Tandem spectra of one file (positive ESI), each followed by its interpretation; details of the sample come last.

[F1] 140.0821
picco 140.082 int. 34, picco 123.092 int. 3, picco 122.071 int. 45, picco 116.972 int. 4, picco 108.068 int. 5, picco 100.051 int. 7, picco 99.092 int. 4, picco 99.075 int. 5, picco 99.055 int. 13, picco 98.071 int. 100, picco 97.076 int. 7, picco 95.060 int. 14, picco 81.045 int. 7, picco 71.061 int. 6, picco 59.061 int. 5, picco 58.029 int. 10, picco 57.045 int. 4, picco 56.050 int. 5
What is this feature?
Ion C6H10N3O+, likely [M+H]+ of C6H9N3O; structure open. Estimated probability 0.85. Observed at 453 s.
Peak formulas, by exact mass: m/z 140.082 C6H10N3O+ precursor; m/z 122.071 C6H8N3+; m/z 100.051 C3H6N3O+; m/z 99.055 C4H7N2O+; m/z 98.071 C4H8N3+; m/z 97.076 C5H9N2+; m/z 95.060 C5H7N2+; m/z 81.045 C4H5N2+; m/z 71.061 C3H7N2+; m/z 59.061 C2H7N2+; m/z 58.029 C2H4NO+; m/z 56.050 C3H6N+

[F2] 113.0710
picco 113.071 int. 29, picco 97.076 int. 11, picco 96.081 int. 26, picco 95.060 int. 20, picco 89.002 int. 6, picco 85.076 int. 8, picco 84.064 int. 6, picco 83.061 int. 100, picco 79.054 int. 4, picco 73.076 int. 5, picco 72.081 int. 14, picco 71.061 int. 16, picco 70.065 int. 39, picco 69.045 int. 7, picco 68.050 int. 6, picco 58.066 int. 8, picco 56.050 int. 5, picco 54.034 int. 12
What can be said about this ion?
Ion C5H9N2O+, likely [M+H]+ of C5H8N2O; structure open. Estimated probability 0.77. Observed at 426 s.
Peak formulas, by exact mass: m/z 113.071 C5H9N2O+ precursor; m/z 95.060 C5H7N2+; m/z 85.076 C4H9N2+; m/z 83.061 C4H7N2+; m/z 71.061 C3H7N2+; m/z 70.065 C4H8N+; m/z 69.045 C3H5N2+; m/z 68.050 C4H6N+; m/z 58.066 C3H8N+; m/z 56.050 C3H6N+; m/z 54.034 C3H4N+

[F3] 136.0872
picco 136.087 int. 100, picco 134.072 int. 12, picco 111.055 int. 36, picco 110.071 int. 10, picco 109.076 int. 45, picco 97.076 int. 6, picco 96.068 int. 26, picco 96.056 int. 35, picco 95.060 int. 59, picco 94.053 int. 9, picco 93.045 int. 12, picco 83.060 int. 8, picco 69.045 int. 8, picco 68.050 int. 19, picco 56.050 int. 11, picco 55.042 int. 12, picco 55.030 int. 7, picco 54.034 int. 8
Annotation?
The ion is C7H10N3+. Estimated probability 0.94. Observed at 434 s.
Peak formulas, by exact mass: m/z 136.087 C7H10N3+ precursor; m/z 110.071 C5H8N3+; m/z 109.076 C6H9N2+; m/z 97.076 C5H9N2+; m/z 96.056 C4H6N3+; m/z 95.060 C5H7N2+; m/z 94.053 C5H6N2+•; m/z 93.045 C5H5N2+; m/z 83.060 C4H7N2+; m/z 69.045 C3H5N2+; m/z 68.050 C4H6N+; m/z 56.050 C3H6N+; m/z 55.030 C2H3N2+; m/z 54.034 C3H4N+

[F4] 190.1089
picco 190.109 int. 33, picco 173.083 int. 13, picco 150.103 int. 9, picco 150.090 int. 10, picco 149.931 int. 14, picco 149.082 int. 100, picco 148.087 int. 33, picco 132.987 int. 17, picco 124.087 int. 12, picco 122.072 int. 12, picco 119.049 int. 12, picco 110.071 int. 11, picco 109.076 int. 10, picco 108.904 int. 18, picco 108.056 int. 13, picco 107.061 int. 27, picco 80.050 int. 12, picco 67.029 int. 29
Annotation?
The ion is C9H12N5+. Estimated probability 0.99. Observed at 432 s.
Peak formulas, by exact mass: m/z 190.109 C9H12N5+ precursor; m/z 173.083 C9H9N4+; m/z 150.103 C8H12N3+; m/z 149.082 C7H9N4+; m/z 148.087 C8H10N3+; m/z 124.087 C6H10N3+; m/z 122.072 C6H8N3+; m/z 110.071 C5H8N3+; m/z 109.076 C6H9N2+; m/z 108.056 C5H6N3+; m/z 107.061 C6H7N2+; m/z 80.050 C5H6N+; m/z 67.029 C3H3N2+

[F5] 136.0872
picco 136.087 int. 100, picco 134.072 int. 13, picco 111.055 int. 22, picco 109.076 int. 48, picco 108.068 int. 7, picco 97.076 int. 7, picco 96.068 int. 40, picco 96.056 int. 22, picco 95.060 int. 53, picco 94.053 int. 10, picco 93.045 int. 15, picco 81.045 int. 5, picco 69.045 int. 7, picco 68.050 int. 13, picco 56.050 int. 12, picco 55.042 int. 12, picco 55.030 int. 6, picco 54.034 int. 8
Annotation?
The ion is C7H10N3+. Estimated probability 0.94. Observed at 466 s.
Peak formulas, by exact mass: m/z 136.087 C7H10N3+ precursor; m/z 109.076 C6H9N2+; m/z 108.068 C6H8N2+•; m/z 97.076 C5H9N2+; m/z 96.056 C4H6N3+; m/z 95.060 C5H7N2+; m/z 94.053 C5H6N2+•; m/z 93.045 C5H5N2+; m/z 81.045 C4H5N2+; m/z 69.045 C3H5N2+; m/z 68.050 C4H6N+; m/z 56.050 C3H6N+; m/z 55.030 C2H3N2+; m/z 54.034 C3H4N+

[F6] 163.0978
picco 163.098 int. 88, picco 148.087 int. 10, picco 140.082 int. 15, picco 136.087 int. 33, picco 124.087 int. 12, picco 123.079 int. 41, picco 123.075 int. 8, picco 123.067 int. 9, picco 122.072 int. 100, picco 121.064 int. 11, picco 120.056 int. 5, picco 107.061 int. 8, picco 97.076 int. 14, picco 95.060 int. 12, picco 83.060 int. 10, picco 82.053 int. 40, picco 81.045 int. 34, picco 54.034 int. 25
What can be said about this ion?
The ion is C8H11N4+. Estimated probability 1.00. Observed at 428 s.
Peak formulas, by exact mass: m/z 163.098 C8H11N4+ precursor; m/z 136.087 C7H10N3+; m/z 124.087 C6H10N3+; m/z 123.079 C6H9N3+•; m/z 123.067 C5H7N4+; m/z 122.072 C6H8N3+; m/z 121.064 C6H7N3+•; m/z 120.056 C6H6N3+; m/z 107.061 C6H7N2+; m/z 97.076 C5H9N2+; m/z 95.060 C5H7N2+; m/z 83.060 C4H7N2+; m/z 81.045 C4H5N2+; m/z 54.034 C3H4N+

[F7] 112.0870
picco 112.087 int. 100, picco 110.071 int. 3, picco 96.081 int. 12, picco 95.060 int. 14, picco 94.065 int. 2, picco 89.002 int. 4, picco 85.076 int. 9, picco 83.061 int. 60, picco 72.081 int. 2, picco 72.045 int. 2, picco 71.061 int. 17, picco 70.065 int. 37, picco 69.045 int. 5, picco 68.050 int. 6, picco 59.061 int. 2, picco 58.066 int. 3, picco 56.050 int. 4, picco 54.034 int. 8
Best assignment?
The ion is C5H10N3+. Estimated probability 1.00. Observed at 437 s.
Peak formulas, by exact mass: m/z 112.087 C5H10N3+ precursor; m/z 95.060 C5H7N2+; m/z 85.076 C4H9N2+; m/z 83.061 C4H7N2+; m/z 71.061 C3H7N2+; m/z 70.065 C4H8N+; m/z 69.045 C3H5N2+; m/z 68.050 C4H6N+; m/z 58.066 C3H8N+; m/z 56.050 C3H6N+; m/z 54.034 C3H4N+

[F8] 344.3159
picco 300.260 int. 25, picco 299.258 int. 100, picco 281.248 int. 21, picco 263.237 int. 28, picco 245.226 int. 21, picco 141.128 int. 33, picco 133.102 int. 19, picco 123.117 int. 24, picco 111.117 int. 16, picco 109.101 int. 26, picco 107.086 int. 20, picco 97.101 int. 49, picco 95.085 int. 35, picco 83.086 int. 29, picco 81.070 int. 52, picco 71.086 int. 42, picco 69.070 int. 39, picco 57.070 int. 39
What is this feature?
The ion is C20H42NO3+. Estimated probability 1.00. Observed at 424 s.
Peak formulas, by exact mass: m/z 299.258 C18H35O3+; m/z 281.248 C18H33O2+; m/z 263.237 C18H31O+; m/z 245.226 C18H29+; m/z 141.128 C9H17O+; m/z 133.102 C10H13+; m/z 123.117 C9H15+; m/z 111.117 C8H15+; m/z 109.101 C8H13+; m/z 107.086 C8H11+; m/z 97.101 C7H13+; m/z 95.085 C7H11+; m/z 83.086 C6H11+; m/z 81.070 C6H9+; m/z 71.086 C5H11+; m/z 69.070 C5H9+; m/z 57.070 C4H9+

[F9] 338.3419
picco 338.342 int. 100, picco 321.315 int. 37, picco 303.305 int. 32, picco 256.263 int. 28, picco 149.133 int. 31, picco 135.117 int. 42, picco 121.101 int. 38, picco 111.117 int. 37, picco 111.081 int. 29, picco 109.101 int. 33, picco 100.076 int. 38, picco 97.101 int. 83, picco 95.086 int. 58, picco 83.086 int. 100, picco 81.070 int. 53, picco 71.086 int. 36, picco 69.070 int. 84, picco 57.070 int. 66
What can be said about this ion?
Lipid FA 22:1 amide (C22H43NO, [M+H]+), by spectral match. Double-bond position and branching are not determined. Observed at 459 s.
Peak formulas, by exact mass: m/z 338.342 C22H44NO+ precursor; m/z 321.315 C22H41O+; m/z 303.305 C22H39+; m/z 149.133 C11H17+; m/z 135.117 C10H15+; m/z 121.101 C9H13+; m/z 111.117 C8H15+; m/z 111.081 C7H11O+; m/z 109.101 C8H13+; m/z 100.076 C5H10NO+; m/z 97.101 C7H13+; m/z 95.086 C7H11+; m/z 83.086 C6H11+; m/z 81.070 C6H9+; m/z 71.086 C5H11+; m/z 69.070 C5H9+; m/z 57.070 C4H9+

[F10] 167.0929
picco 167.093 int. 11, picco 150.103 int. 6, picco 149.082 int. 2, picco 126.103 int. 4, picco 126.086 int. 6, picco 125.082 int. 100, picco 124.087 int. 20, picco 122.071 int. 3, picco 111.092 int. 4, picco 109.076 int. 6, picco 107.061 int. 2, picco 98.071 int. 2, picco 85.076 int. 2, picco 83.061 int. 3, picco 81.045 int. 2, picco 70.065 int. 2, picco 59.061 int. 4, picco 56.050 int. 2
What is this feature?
Ion C7H11N4O+, likely [M+H]+ of C7H10N4O; structure open. Estimated probability 0.95. Observed at 442 s.
Structure candidates for C7H10N4O [M+H]+, most likely first: CC(=O)Nc1nc(C)nc(C)n1 (in silico) (0.06); CC(=O)Nc1nnc(C)c(C)n1 (in silico) (0.05); N-[6-(methylamino)pyrimidin-4-yl]acetamide, CNc1cc(NC(C)=O)ncn1 (0.04); something else (0.85)
Peak formulas, by exact mass: m/z 167.093 C7H11N4O+ precursor; m/z 125.082 C5H9N4+; m/z 124.087 C6H10N3+; m/z 109.076 C6H9N2+

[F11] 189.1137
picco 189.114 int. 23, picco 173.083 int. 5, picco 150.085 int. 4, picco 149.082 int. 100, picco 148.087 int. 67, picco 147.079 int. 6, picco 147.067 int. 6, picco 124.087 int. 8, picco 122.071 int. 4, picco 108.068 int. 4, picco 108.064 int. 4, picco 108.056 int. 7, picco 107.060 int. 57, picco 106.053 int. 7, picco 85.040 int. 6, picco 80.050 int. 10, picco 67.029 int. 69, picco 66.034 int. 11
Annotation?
Tentative composition C10H13N4+. Estimated probability 0.69. Observed at 457 s.
Peak formulas, by exact mass: m/z 189.114 C10H13N4+ precursor; m/z 173.083 C9H9N4+; m/z 149.082 C7H9N4+; m/z 148.087 C8H10N3+; m/z 147.067 C7H7N4+; m/z 124.087 C6H10N3+; m/z 122.071 C6H8N3+; m/z 108.056 C5H6N3+; m/z 107.060 C6H7N2+; m/z 80.050 C5H6N+; m/z 67.029 C3H3N2+; m/z 66.034 C4H4N+

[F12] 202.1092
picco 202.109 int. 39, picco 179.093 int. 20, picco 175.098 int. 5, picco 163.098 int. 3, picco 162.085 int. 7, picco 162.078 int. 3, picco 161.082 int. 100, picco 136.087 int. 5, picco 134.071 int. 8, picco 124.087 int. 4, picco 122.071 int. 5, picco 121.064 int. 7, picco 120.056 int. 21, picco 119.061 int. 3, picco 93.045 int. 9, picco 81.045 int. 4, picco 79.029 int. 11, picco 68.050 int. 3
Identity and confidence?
The ion is C10H12N5+. Estimated probability 0.99. Observed at 453 s.
Peak formulas, by exact mass: m/z 202.109 C10H12N5+ precursor; m/z 175.098 C9H11N4+; m/z 161.082 C8H9N4+; m/z 136.087 C7H10N3+; m/z 134.071 C7H8N3+; m/z 124.087 C6H10N3+; m/z 122.071 C6H8N3+; m/z 120.056 C6H6N3+; m/z 93.045 C5H5N2+; m/z 81.045 C4H5N2+; m/z 79.029 C4H3N2+

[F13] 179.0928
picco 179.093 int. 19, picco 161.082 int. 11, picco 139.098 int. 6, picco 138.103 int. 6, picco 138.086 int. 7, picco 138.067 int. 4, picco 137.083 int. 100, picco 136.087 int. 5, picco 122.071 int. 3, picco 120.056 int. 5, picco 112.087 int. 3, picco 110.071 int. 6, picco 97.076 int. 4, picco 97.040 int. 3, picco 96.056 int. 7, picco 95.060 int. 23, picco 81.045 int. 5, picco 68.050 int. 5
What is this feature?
The ion is C8H11N4O+. Estimated probability 0.96. Observed at 455 s.
Peak formulas, by exact mass: m/z 179.093 C8H11N4O+ precursor; m/z 161.082 C8H9N4+; m/z 137.083 C6H9N4+; m/z 136.087 C7H10N3+; m/z 120.056 C6H6N3+; m/z 110.071 C5H8N3+; m/z 97.076 C5H9N2+; m/z 96.056 C4H6N3+; m/z 95.060 C5H7N2+; m/z 81.045 C4H5N2+; m/z 68.050 C4H6N+

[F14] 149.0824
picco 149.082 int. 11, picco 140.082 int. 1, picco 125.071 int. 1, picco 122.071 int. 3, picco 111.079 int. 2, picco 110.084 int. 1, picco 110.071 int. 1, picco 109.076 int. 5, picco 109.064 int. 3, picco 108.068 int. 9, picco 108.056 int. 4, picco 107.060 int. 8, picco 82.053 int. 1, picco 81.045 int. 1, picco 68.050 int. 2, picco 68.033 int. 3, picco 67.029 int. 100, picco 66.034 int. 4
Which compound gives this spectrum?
The ion is C7H9N4+. Estimated probability 1.00. Observed at 446 s.
Peak formulas, by exact mass: m/z 149.082 C7H9N4+ precursor; m/z 109.076 C6H9N2+; m/z 108.056 C5H6N3+; m/z 107.060 C6H7N2+; m/z 67.029 C3H3N2+

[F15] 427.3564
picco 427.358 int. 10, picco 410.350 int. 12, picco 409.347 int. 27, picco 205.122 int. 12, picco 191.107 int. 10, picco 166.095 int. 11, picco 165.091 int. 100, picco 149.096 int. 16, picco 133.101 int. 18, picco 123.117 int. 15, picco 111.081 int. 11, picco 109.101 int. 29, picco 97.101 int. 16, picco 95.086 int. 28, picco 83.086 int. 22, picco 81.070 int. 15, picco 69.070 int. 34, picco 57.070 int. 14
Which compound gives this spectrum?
Tentative composition C29H47O2+. Estimated probability 0.72. Observed at 428 s.
Peak formulas, by exact mass: m/z 427.358 C29H47O2+ precursor; m/z 409.347 C29H45O+; m/z 205.122 C13H17O2+; m/z 191.107 C12H15O2+; m/z 165.091 C10H13O2+; m/z 149.096 C10H13O+; m/z 133.101 C10H13+; m/z 123.117 C9H15+; m/z 111.081 C7H11O+; m/z 109.101 C8H13+; m/z 97.101 C7H13+; m/z 95.086 C7H11+; m/z 83.086 C6H11+; m/z 81.070 C6H9+; m/z 69.070 C5H9+; m/z 57.070 C4H9+

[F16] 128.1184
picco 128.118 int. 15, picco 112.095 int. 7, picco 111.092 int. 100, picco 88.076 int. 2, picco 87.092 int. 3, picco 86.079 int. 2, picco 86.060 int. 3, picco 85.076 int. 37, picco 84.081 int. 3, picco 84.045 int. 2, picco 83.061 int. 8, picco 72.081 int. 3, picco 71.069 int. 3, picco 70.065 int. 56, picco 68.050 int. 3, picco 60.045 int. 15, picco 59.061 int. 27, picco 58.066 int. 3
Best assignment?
The ion is C6H14N3+. Estimated probability 1.00. Observed at 442 s.
Structure candidates for C6H13N3 [M+H]+, most likely first: 2-(2-methyl-4,5-dihydroimidazol-1-yl)ethanamine, CC1=NCCN1CCN (0.10); something else (0.90)
Peak formulas, by exact mass: m/z 128.118 C6H14N3+ precursor; m/z 111.092 C6H11N2+; m/z 85.076 C4H9N2+; m/z 83.061 C4H7N2+; m/z 70.065 C4H8N+; m/z 59.061 C2H7N2+

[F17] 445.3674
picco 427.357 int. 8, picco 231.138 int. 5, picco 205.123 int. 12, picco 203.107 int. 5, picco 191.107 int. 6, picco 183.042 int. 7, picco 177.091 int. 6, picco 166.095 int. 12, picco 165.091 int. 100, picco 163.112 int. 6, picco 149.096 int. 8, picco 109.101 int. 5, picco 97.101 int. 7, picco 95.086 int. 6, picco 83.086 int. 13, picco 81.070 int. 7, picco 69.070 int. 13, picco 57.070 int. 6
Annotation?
Ion C29H49O3+, likely [M+H]+ of C29H48O3; structure open. Estimated probability 0.85. Observed at 423 s.
Structure candidates for C29H48O3 [M+H]+, most likely first: Cc1c(C)c2c(c(C)c1O)CC(=O)C(C)(CCCC(C)CCCC(C)CCCC(C)C)O2 (0.17); Cc1c(C)c2c(c(C)c1O)CCC(C)(CCCC(C)CCCC(C)CCCC1(C)CO1)O2 (in silico) (0.06); something else (0.77)
Peak formulas, by exact mass: m/z 427.357 C29H47O2+; m/z 231.138 C15H19O2+; m/z 205.123 C13H17O2+; m/z 203.107 C13H15O2+; m/z 191.107 C12H15O2+; m/z 177.091 C11H13O2+; m/z 165.091 C10H13O2+; m/z 163.112 C11H15O+; m/z 149.096 C10H13O+; m/z 109.101 C8H13+; m/z 97.101 C7H13+; m/z 95.086 C7H11+; m/z 83.086 C6H11+; m/z 81.070 C6H9+; m/z 69.070 C5H9+; m/z 57.070 C4H9+

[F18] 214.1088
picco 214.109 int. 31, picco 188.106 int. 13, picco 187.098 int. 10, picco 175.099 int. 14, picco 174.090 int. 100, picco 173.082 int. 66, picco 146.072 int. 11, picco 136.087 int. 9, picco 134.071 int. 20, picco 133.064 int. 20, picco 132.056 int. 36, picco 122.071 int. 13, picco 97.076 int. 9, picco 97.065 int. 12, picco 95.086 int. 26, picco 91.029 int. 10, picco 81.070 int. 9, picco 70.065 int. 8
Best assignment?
The ion is C11H12N5+. Estimated probability 0.96. Observed at 451 s.
Peak formulas, by exact mass: m/z 214.109 C11H12N5+ precursor; m/z 188.106 C10H12N4+•; m/z 187.098 C10H11N4+; m/z 175.099 C9H11N4+; m/z 174.090 C9H10N4+•; m/z 173.082 C9H9N4+; m/z 146.072 C8H8N3+; m/z 136.087 C7H10N3+; m/z 134.071 C7H8N3+; m/z 133.064 C7H7N3+•; m/z 132.056 C7H6N3+; m/z 122.071 C6H8N3+; m/z 97.076 C5H9N2+; m/z 91.029 C5H3N2+; m/z 81.070 C6H9+; m/z 70.065 C4H8N+

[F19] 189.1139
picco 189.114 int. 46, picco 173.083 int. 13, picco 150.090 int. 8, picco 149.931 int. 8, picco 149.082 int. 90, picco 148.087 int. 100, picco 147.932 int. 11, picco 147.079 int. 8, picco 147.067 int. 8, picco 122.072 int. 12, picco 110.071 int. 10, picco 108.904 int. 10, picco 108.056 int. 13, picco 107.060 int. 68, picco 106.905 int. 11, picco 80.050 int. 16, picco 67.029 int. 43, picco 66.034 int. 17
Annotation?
Tentative composition C10H13N4+. Estimated probability 0.69. Observed at 435 s.
Peak formulas, by exact mass: m/z 189.114 C10H13N4+ precursor; m/z 173.083 C9H9N4+; m/z 149.082 C7H9N4+; m/z 148.087 C8H10N3+; m/z 147.067 C7H7N4+; m/z 122.072 C6H8N3+; m/z 110.071 C5H8N3+; m/z 108.056 C5H6N3+; m/z 107.060 C6H7N2+; m/z 80.050 C5H6N+; m/z 67.029 C3H3N2+; m/z 66.034 C4H4N+

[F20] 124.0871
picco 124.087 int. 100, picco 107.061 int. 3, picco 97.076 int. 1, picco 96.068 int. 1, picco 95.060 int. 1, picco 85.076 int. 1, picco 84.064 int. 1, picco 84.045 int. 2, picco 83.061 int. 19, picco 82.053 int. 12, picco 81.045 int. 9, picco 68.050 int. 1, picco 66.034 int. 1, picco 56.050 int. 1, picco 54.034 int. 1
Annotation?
The ion is C6H10N3+. Estimated probability 1.00. Observed at 441 s.
Peak formulas, by exact mass: m/z 124.087 C6H10N3+ precursor; m/z 107.061 C6H7N2+; m/z 97.076 C5H9N2+; m/z 95.060 C5H7N2+; m/z 83.061 C4H7N2+; m/z 81.045 C4H5N2+; m/z 68.050 C4H6N+; m/z 54.034 C3H4N+

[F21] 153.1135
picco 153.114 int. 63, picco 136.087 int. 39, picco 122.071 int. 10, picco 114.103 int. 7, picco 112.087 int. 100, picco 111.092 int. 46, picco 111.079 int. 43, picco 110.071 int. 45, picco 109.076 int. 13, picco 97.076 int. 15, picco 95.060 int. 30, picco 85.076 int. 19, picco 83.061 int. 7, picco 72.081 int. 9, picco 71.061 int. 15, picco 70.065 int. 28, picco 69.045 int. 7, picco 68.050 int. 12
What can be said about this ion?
The ion is C7H13N4+. Estimated probability 0.98. Observed at 452 s.
Peak formulas, by exact mass: m/z 153.114 C7H13N4+ precursor; m/z 136.087 C7H10N3+; m/z 122.071 C6H8N3+; m/z 114.103 C5H12N3+; m/z 112.087 C5H10N3+; m/z 111.092 C6H11N2+; m/z 110.071 C5H8N3+; m/z 109.076 C6H9N2+; m/z 97.076 C5H9N2+; m/z 95.060 C5H7N2+; m/z 85.076 C4H9N2+; m/z 83.061 C4H7N2+; m/z 72.081 C4H10N+; m/z 71.061 C3H7N2+; m/z 70.065 C4H8N+; m/z 69.045 C3H5N2+; m/z 68.050 C4H6N+

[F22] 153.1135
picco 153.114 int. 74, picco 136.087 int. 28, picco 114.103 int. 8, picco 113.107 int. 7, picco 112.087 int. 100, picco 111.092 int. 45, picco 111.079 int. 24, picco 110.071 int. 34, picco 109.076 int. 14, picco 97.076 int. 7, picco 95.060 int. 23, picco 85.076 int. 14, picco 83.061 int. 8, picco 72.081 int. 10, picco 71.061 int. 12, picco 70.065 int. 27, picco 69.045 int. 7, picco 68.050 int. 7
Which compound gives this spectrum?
The ion is C7H13N4+. Estimated probability 1.00. Observed at 430 s.
Peak formulas, by exact mass: m/z 153.114 C7H13N4+ precursor; m/z 136.087 C7H10N3+; m/z 114.103 C5H12N3+; m/z 113.107 C6H13N2+; m/z 112.087 C5H10N3+; m/z 111.092 C6H11N2+; m/z 110.071 C5H8N3+; m/z 109.076 C6H9N2+; m/z 97.076 C5H9N2+; m/z 95.060 C5H7N2+; m/z 85.076 C4H9N2+; m/z 83.061 C4H7N2+; m/z 72.081 C4H10N+; m/z 71.061 C3H7N2+; m/z 70.065 C4H8N+; m/z 69.045 C3H5N2+; m/z 68.050 C4H6N+

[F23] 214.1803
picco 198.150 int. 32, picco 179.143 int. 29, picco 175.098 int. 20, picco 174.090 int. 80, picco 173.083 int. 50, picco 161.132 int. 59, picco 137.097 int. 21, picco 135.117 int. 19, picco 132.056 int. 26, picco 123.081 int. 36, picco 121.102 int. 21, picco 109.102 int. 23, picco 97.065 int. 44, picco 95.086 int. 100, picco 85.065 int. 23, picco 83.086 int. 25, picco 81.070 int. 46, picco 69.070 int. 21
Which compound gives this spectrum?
The ion is C12H24NO2+. Estimated probability 0.93. Observed at 433 s.
Peak formulas, by exact mass: m/z 198.150 C11H20NO2+; m/z 179.143 C12H19O+; m/z 161.132 C12H17+; m/z 137.097 C9H13O+; m/z 135.117 C10H15+; m/z 121.102 C9H13+; m/z 109.102 C8H13+; m/z 97.065 C6H9O+; m/z 95.086 C7H11+; m/z 85.065 C5H9O+; m/z 83.086 C6H11+; m/z 81.070 C6H9+; m/z 69.070 C5H9+

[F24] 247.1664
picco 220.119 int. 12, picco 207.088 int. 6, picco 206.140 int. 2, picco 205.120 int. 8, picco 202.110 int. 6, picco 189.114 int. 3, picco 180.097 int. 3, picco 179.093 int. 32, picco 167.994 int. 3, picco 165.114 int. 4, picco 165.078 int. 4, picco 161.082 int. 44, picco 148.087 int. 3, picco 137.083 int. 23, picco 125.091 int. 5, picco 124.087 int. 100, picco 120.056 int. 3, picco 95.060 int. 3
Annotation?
The ion is C12H19N6+. Estimated probability 0.97. Observed at 457 s.
Peak formulas, by exact mass: m/z 205.120 C9H13N6+; m/z 202.110 C10H12N5+; m/z 165.114 C8H13N4+; m/z 161.082 C8H9N4+; m/z 137.083 C6H9N4+; m/z 124.087 C6H10N3+

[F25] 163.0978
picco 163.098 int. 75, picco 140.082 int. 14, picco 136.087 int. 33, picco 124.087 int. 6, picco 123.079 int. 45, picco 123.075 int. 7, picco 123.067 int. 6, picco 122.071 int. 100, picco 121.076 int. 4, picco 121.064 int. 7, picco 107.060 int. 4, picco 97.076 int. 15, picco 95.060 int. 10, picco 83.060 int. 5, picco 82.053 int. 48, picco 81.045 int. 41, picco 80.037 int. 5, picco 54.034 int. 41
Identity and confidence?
The ion is C8H11N4+. Estimated probability 1.00. Observed at 450 s.
Peak formulas, by exact mass: m/z 163.098 C8H11N4+ precursor; m/z 136.087 C7H10N3+; m/z 124.087 C6H10N3+; m/z 123.079 C6H9N3+•; m/z 123.067 C5H7N4+; m/z 122.071 C6H8N3+; m/z 121.076 C7H9N2+; m/z 97.076 C5H9N2+; m/z 95.060 C5H7N2+; m/z 83.060 C4H7N2+; m/z 81.045 C4H5N2+; m/z 54.034 C3H4N+

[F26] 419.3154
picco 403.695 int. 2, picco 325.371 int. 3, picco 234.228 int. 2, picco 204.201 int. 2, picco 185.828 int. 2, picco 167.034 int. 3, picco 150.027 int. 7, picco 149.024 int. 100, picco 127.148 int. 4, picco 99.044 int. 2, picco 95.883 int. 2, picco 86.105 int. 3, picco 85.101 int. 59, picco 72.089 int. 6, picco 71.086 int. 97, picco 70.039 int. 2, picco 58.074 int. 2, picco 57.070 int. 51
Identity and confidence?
C26H43O4+ fits the precursor and fragments; [M+H]+ of C26H42O4. Structure not assigned. Observed at 461 s.
Peak formulas, by exact mass: m/z 149.024 C8H5O3+; m/z 127.148 C9H19+; m/z 85.101 C6H13+; m/z 71.086 C5H11+; m/z 57.070 C4H9+

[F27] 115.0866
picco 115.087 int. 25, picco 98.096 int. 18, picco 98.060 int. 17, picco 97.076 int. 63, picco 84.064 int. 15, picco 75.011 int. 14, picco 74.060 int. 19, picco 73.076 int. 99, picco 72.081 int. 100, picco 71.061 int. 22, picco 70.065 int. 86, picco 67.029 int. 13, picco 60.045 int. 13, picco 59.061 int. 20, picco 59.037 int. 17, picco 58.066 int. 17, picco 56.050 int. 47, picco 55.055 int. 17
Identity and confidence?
Ion C5H11N2O+, likely [M+H]+ of C5H10N2O; structure open. Estimated probability 0.91. Observed at 454 s.
Peak formulas, by exact mass: m/z 115.087 C5H11N2O+ precursor; m/z 98.060 C5H8NO+; m/z 97.076 C5H9N2+; m/z 74.060 C3H8NO+; m/z 73.076 C3H9N2+; m/z 72.081 C4H10N+; m/z 71.061 C3H7N2+; m/z 70.065 C4H8N+; m/z 67.029 C3H3N2+; m/z 60.045 C2H6NO+; m/z 59.061 C2H7N2+; m/z 58.066 C3H8N+; m/z 56.050 C3H6N+; m/z 55.055 C4H7+

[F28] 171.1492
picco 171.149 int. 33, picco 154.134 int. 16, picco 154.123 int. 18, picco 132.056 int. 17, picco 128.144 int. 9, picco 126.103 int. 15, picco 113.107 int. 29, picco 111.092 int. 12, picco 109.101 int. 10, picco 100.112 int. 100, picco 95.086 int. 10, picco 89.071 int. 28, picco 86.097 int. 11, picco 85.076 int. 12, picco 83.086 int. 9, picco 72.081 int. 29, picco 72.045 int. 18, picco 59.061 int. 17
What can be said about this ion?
Ion C9H19N2O+, likely [M+H]+ of C9H18N2O; structure open. Estimated probability 0.87. Observed at 435 s.
Peak formulas, by exact mass: m/z 171.149 C9H19N2O+ precursor; m/z 154.123 C9H16NO+; m/z 128.144 C8H18N+; m/z 113.107 C6H13N2+; m/z 111.092 C6H11N2+; m/z 109.101 C8H13+; m/z 100.112 C6H14N+; m/z 95.086 C7H11+; m/z 89.071 C3H9N2O+; m/z 86.097 C5H12N+; m/z 85.076 C4H9N2+; m/z 83.086 C6H11+; m/z 72.081 C4H10N+; m/z 72.045 C3H6NO+; m/z 59.061 C2H7N2+

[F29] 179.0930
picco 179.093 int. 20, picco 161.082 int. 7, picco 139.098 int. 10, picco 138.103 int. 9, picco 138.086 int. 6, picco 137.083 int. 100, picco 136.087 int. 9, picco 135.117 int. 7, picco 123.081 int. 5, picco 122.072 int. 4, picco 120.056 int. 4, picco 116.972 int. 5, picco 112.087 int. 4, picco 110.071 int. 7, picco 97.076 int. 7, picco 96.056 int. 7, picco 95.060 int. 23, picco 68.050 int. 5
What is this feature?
The ion is C8H11N4O+. Estimated probability 0.96. Observed at 433 s.
Peak formulas, by exact mass: m/z 179.093 C8H11N4O+ precursor; m/z 161.082 C8H9N4+; m/z 137.083 C6H9N4+; m/z 136.087 C7H10N3+; m/z 120.056 C6H6N3+; m/z 112.087 C5H10N3+; m/z 110.071 C5H8N3+; m/z 97.076 C5H9N2+; m/z 96.056 C4H6N3+; m/z 95.060 C5H7N2+; m/z 68.050 C4H6N+

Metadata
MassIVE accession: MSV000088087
